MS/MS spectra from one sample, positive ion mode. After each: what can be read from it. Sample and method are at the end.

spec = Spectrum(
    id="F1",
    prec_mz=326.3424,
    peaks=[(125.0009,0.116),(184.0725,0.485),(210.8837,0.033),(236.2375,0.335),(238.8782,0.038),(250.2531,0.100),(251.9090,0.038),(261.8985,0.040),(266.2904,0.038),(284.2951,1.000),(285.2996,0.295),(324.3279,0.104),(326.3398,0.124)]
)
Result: Unknown. RT = 591 s

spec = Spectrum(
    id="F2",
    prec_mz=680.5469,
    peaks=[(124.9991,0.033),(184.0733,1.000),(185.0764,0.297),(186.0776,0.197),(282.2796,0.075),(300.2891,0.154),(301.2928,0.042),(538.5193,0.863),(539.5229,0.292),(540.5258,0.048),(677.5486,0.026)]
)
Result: Unassigned. RT = 592 s

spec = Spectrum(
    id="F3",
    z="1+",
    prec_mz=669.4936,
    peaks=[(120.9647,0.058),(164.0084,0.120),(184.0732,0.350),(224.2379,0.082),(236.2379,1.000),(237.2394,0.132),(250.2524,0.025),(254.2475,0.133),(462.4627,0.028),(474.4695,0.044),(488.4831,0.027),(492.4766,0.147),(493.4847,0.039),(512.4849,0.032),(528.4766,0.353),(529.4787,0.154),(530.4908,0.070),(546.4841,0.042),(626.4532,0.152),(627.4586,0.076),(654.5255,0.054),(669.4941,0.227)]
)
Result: Composition C35H71N2NaO6P+; not identified further. Class: Organic phosphoric acids and derivatives. Another ion of the same compound would help confirm this. RT = 595 s.
Peak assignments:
- 669.4941: C35H71N2NaO6P+ precursor
- 626.4532: C33H66NNaO6P+ (C2H5N lost)
- 546.4841: C33H65NNaO3+ (C2H6NO3P lost)
- 530.4908: C33H65NNaO2+ (C2H6NO4P lost)
- 528.4766: C33H63NNaO2+ (C2H8NO4P lost)
- 254.2475: C16H32NO+
- 236.2379: C16H30N+
- 224.2379: C15H30N+
- 164.0084: C2H8NNaO4P+

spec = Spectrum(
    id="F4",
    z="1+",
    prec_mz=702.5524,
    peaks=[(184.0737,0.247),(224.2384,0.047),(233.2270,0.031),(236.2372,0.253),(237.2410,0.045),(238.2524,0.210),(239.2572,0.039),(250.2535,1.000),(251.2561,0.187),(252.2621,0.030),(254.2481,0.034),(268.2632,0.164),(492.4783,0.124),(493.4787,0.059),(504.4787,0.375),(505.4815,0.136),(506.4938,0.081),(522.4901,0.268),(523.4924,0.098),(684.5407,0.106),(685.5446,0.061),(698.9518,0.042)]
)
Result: Likely formula C39H75NO9 ([M+H]+, ion C39H76NO9+). RT = 599 s.
Peak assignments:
- 684.5407: C39H74NO8+ (H2O lost)
- 522.4901: C33H64NO3+ (C6H12O6 lost)
- 506.4938: C33H64NO2+ (C6H12O7 lost)
- 504.4787: C33H62NO2+ (C6H14O7 lost)
- 492.4783: C32H62NO2+
- 268.2632: C17H34NO+
- 250.2535: C17H32N+
- 238.2524: C16H32N+
- 236.2372: C16H30N+
- 224.2384: C15H30N+

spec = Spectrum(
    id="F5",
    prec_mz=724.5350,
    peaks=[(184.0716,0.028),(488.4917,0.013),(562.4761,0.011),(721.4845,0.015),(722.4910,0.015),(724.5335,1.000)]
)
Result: No annotation. RT = 599 s

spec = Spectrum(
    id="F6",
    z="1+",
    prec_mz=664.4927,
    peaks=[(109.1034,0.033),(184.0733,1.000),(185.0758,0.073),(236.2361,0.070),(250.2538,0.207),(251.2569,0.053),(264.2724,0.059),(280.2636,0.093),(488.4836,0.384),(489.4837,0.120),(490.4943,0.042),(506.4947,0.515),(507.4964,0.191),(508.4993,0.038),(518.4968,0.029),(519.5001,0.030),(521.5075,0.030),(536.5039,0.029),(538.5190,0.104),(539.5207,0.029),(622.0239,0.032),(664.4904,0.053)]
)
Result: Lipid: PC 27:0 (C35H70NO8P, [M+H]+). RT = 611 s.
Peak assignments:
- 664.4904: C35H71NO8P+ precursor
- 538.5190: C34H68NO3+ (CH3O5P lost)
- 506.4947: C33H64NO2+ (C2H7O6P lost)
- 488.4836: C33H62NO+ (C2H9O7P lost)
- 280.2636: C18H34NO+
- 250.2538: C17H32N+

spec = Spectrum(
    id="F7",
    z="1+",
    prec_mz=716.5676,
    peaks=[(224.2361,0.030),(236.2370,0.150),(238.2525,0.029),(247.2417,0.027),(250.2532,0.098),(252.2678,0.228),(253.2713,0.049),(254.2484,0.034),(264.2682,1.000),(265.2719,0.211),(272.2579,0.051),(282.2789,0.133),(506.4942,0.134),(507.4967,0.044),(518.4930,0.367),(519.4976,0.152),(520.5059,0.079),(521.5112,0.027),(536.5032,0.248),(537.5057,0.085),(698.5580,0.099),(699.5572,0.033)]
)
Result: Likely formula C40H77NO9 ([M+H]+, ion C40H78NO9+). Class: Sphingolipids. RT = 617 s.
Peak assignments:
- 698.5580: C40H76NO8+ (H2O lost)
- 536.5032: C34H66NO3+ (C6H12O6 lost)
- 518.4930: C34H64NO2+ (C6H14O7 lost)
- 506.4942: C33H64NO2+
- 282.2789: C18H36NO+
- 272.2579: C16H34NO2+
- 264.2682: C18H34N+
- 252.2678: C17H34N+
- 250.2532: C17H32N+
- 236.2370: C16H30N+

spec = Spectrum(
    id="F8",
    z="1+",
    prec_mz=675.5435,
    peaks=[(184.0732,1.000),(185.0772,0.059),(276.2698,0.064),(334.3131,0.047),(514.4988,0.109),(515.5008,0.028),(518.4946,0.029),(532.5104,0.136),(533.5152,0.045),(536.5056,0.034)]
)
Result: Fragments are those of a sphingomyelin. Mass fits SM 32:1;O2, C37H75N2O6P, as [M+H]+. RT = 618 s.
Peak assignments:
- 532.5104: C35H66NO2+ (C2H10NO4P lost)
- 514.4988: C35H64NO+ (C2H12NO5P lost)

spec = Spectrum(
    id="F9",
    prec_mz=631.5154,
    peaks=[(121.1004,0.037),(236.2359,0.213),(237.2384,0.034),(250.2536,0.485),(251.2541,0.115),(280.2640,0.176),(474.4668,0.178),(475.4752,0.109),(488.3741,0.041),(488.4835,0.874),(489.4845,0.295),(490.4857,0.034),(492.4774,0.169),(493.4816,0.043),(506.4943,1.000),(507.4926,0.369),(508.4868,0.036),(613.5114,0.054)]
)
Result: No annotation. RT = 618 s

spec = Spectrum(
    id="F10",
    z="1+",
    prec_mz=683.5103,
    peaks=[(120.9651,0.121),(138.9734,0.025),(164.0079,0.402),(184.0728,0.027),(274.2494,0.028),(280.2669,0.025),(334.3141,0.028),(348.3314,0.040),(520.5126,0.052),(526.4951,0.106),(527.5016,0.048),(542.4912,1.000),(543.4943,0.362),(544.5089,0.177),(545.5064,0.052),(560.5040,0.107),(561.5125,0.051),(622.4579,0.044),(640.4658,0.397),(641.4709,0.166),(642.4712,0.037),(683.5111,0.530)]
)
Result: Likely formula C36H73N2O6P ([M+Na]+, ion C36H73N2NaO6P+). Class: Organic phosphoric acids and derivatives. RT = 621 s.
Peak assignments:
- 683.5111: C36H73N2NaO6P+ precursor
- 640.4658: C34H68NNaO6P+ (C2H5N lost)
- 622.4579: C34H66NNaO5P+ (C2H7NO lost)
- 542.4912: C34H65NNaO2+ (C2H8NO4P lost)
- 526.4951: C34H65NNaO+ (C2H8NO5P lost)
- 164.0079: C2H8NNaO4P+

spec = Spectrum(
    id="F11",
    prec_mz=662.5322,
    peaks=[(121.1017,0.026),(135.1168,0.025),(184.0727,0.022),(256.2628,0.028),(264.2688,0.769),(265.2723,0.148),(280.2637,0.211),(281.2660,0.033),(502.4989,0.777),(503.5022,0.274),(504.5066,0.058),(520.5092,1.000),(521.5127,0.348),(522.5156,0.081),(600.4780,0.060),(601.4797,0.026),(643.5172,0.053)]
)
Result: No confident match or formula. RT = 622 s

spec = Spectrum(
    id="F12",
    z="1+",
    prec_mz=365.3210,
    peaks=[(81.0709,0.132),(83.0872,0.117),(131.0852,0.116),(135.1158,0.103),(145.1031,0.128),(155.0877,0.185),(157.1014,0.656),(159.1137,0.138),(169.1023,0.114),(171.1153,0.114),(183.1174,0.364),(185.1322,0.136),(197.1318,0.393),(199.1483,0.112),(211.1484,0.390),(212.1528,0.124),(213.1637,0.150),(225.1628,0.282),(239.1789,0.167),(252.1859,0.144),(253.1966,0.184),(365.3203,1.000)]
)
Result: Composition C27H41+; not identified further. Class: Steroids and steroid derivatives. RT = 622 s.
Peak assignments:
- 365.3203: C27H41+ precursor
- 239.1789: C18H23+ (C9H18 lost)
- 213.1637: C16H21+ (C11H20 lost)
- 211.1484: C16H19+ (C11H22 lost)
- 199.1483: C15H19+ (C12H22 lost)
- 197.1318: C15H17+ (C12H24 lost)
- 185.1322: C14H17+ (C13H24 lost)
- 183.1174: C14H15+ (C13H26 lost)
- 157.1014: C12H13+
- 131.0852: C10H11+

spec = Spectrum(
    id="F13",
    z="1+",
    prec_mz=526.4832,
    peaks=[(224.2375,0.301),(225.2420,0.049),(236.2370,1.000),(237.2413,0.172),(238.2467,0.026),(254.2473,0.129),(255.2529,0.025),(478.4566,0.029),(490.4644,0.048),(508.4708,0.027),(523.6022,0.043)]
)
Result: Composition C32H64NO4+; not identified further. RT = 627 s.
Peak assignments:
- 254.2473: C16H32NO+
- 236.2370: C16H30N+
- 224.2375: C15H30N+

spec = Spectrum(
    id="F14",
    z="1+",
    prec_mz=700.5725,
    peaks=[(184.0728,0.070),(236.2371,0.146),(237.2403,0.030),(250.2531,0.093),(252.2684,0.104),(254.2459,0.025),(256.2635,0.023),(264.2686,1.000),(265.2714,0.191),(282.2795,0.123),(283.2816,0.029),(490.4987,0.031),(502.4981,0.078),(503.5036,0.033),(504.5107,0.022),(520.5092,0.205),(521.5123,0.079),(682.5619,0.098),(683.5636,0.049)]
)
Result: HexCer 18:1;O2/16:0, C40H77NO8, [M+H]+; hexosylceramide by its class-specific fragments. RT = 629 s.
Peak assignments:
- 682.5619: C40H76NO7+ (H2O lost)
- 520.5092: C34H66NO2+ (C6H12O6 lost)
- 502.4981: C34H64NO+ (C6H14O7 lost)
- 282.2795: C18H36NO+
- 264.2686: C18H34N+
- 252.2684: C17H34N+
- 250.2531: C17H32N+
- 236.2371: C16H30N+

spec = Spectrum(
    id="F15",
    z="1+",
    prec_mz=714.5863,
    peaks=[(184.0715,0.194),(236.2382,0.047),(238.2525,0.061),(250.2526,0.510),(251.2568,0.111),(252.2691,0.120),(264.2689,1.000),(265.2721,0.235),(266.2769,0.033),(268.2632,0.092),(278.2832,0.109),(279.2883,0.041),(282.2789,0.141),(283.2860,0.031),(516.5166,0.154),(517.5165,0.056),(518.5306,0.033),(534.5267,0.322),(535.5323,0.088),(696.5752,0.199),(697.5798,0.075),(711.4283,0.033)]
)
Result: HexCer 35:1;O2, C41H79NO8, [M+H]+; hexosylceramide by its class-specific fragments. RT = 645 s.
Peak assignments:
- 696.5752: C41H78NO7+ (H2O lost)
- 534.5267: C35H68NO2+ (C6H12O6 lost)
- 282.2789: C18H36NO+
- 268.2632: C17H34NO+
- 264.2689: C18H34N+
- 252.2691: C17H34N+
- 250.2526: C17H32N+
- 238.2525: C16H32N+
- 236.2382: C16H30N+

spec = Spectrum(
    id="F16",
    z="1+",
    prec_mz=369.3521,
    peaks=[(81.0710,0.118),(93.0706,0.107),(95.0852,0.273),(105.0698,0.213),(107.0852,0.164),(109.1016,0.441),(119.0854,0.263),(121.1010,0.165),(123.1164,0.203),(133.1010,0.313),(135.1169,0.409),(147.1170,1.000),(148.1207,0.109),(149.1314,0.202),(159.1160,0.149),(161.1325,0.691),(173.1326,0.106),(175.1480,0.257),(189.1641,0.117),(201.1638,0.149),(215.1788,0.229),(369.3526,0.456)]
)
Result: Composition C27H45+; not identified further. Class: Steroids and steroid derivatives. RT = 663 s.
Peak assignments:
- 369.3526: C27H45+ precursor
- 215.1788: C16H23+ (C11H22 lost)
- 201.1638: C15H21+ (C12H24 lost)
- 189.1641: C14H21+ (C13H24 lost)
- 175.1480: C13H19+ (C14H26 lost)
- 173.1326: C13H17+ (C14H28 lost)
- 161.1325: C12H17+
- 159.1160: C12H15+
- 147.1170: C11H15+
- 135.1169: C10H15+
- 133.1010: C10H13+
- 123.1164: C9H15+
- 121.1010: C9H13+
- 119.0854: C9H11+
- 109.1016: C8H13+
- 107.0852: C8H11+
- 105.0698: C8H9+
- 95.0852: C7H11+
- 93.0706: C7H9+

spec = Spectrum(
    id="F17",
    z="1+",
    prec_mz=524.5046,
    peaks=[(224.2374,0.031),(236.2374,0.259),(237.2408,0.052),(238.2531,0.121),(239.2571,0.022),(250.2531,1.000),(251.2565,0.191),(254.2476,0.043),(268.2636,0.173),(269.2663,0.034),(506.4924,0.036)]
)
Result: Likely formula C33H65NO3 ([M+H]+, ion C33H66NO3+). Class: Sphingolipids. RT = 665 s.
Peak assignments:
- 268.2636: C17H34NO+
- 254.2476: C16H32NO+
- 250.2531: C17H32N+
- 238.2531: C16H32N+
- 236.2374: C16H30N+

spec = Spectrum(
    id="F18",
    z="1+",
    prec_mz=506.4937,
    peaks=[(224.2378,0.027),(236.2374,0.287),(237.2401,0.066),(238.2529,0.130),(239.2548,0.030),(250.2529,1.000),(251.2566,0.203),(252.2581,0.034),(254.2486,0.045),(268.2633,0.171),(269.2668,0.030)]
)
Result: Likely formula C33H65NO3 ([M+H-H2O]+, ion C33H64NO2+). Class: Sphingolipids. RT = 665 s.
Peak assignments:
- 268.2633: C17H34NO+
- 254.2486: C16H32NO+
- 250.2529: C17H32N+
- 238.2529: C16H32N+
- 236.2374: C16H30N+

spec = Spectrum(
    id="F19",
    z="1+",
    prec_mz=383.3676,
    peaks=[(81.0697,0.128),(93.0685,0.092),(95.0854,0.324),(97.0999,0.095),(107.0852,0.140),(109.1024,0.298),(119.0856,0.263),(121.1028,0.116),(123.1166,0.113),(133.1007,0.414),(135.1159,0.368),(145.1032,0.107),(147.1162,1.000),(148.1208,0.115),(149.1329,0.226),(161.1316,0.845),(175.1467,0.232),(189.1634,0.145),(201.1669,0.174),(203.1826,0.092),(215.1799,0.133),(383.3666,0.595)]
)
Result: Composition C28H47+; not identified further. Class: Steroids and steroid derivatives. RT = 678 s.
Peak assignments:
- 383.3666: C28H47+ precursor
- 215.1799: C16H23+ (C12H24 lost)
- 189.1634: C14H21+ (C14H26 lost)
- 161.1316: C12H17+
- 149.1329: C11H17+
- 147.1162: C11H15+
- 135.1159: C10H15+
- 133.1007: C10H13+
- 123.1166: C9H15+
- 119.0856: C9H11+
- 107.0852: C8H11+
- 95.0854: C7H11+
- 81.0697: C6H9+
Chance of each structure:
- Campesterol, CC(C)C(C)CCC(C)C1CCC2C3CC=C4CC(O)CCC4(C)C3CCC12C as [M+H-H2O]+: 0.30
- 6alpha-hydroxycampestanol, CC(C)C(C)CCC(C)C1CCC2C3CC(O)C4CC(O)CCC4(C)C3CCC12C as [M+H-2H2O]+: 0.04
- none of these: 0.66

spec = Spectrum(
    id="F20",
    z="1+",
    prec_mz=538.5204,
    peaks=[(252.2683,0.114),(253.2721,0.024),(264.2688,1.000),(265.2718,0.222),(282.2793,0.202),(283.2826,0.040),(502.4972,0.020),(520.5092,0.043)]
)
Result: Cer 18:1;O2/16:0, C34H67NO3, [M+H]+; ceramide by its class-specific fragments. RT = 678 s.
Peak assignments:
- 520.5092: C34H66NO2+ (H2O lost)
- 282.2793: C18H36NO+
- 264.2688: C18H34N+
- 252.2683: C17H34N+

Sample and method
Source given for the study: food metagenome
Instrument: maXis
Method: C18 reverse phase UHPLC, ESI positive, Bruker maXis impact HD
Material: Snails_cooked_NS_as_to_cooking_method
Extract: ethanol-water (19:1)
Setting: solid material, frozen
Project: GFOP - Food - Beverage - Data set 1
